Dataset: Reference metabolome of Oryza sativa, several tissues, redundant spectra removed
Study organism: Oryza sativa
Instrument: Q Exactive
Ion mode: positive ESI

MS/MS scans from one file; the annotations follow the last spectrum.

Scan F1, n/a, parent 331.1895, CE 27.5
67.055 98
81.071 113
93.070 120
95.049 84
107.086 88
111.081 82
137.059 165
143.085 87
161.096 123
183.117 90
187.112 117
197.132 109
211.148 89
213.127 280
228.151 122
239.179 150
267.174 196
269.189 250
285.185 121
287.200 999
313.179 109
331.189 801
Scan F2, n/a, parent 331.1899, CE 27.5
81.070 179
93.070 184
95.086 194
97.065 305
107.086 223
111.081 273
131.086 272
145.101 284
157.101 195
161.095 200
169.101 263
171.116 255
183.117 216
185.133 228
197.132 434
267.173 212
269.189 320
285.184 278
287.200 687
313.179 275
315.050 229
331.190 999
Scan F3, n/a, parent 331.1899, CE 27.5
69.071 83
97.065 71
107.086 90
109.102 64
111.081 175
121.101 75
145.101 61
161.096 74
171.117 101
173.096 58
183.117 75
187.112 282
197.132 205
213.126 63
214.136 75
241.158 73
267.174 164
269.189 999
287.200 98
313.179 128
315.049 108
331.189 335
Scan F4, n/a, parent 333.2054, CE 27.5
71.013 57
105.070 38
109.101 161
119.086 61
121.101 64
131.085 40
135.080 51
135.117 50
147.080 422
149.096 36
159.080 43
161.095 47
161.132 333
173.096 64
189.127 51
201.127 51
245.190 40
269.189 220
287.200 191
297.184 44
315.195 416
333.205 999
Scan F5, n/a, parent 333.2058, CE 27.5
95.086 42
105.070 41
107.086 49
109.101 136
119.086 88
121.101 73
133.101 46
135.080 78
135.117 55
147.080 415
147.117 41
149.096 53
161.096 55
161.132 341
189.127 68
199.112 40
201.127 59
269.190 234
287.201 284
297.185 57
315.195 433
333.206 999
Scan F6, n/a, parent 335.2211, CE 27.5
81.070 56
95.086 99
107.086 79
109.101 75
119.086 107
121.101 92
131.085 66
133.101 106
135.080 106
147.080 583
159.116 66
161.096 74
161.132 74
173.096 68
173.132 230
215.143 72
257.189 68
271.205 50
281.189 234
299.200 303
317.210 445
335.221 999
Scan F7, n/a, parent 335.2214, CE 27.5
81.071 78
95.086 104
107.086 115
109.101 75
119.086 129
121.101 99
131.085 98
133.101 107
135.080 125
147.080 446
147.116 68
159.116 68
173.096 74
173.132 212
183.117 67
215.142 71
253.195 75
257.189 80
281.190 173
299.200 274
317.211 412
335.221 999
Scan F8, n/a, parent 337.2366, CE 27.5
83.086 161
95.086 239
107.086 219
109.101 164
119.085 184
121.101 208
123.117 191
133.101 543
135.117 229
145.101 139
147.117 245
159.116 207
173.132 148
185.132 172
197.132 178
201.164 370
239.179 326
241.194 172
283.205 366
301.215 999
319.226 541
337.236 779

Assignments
F1 (331.1895): Peaks explained: 287.200 C19H27O2+, 213.127 C15H17O+. The ion is C20H27O4+.
F2 (331.1899): The ion is C20H27O4+.
F3 (331.1899): Peaks explained: 269.189 C19H25O+, 197.132 C15H17+, 187.112 C13H15O+, 111.081 C7H11O+. The ion is C20H27O4+.
F4 (333.2054): The ion is C20H29O4+.
F5 (333.2058): Likely formula C20H28O4 ([M+H]+, ion C20H29O4+).
Chance of each structure for C20H28O4 [M+H]+: C=C1C(=O)C23CCC4C(C)(C(=O)O)CCCC4(C)C2CCC1(O)C3, p=12%; CC(C)(O)c1ccc2c(c1)C(O)CC1C(C)(C(=O)O)CCCC21C, p=8%; 9-Hydroxy-15-oxokaur-16-en-19-oic acid, C=C1C(=O)C23CCC4C(C)(C(=O)O)CCCC4(C)C2(O)CCC1C3, p=7%; C=C1C(=O)C23CCC4C(C)(C(=O)O)CCCC4(C)C2C(O)CC1C3, p=4%; CC1(C(=O)O)CCCC2(C)C3CCC4(O)CC3(C=C4C=O)CCC12, p=3%; other, p=66%
F6 (335.2211): The ion is C20H31O4+.
F7 (335.2214): Main product ions: 317.211 C20H29O3+, 299.200 C20H27O2+, 147.080 C10H11O+. The ion is C20H31O4+.
Chance of each structure for C20H30O4 [M+H]+: CC1=CC(=O)C2OC23C1(C)CCC1CC(C)(C(O)CO)CCC13C, p=9%; C=CC1=CC(=O)C2C(CCC3C(C)(C)C(O)C(O)C(O)C23C)C1C, p=5%; other, p=86%
F8 (337.2366): The ion is C20H33O4+.
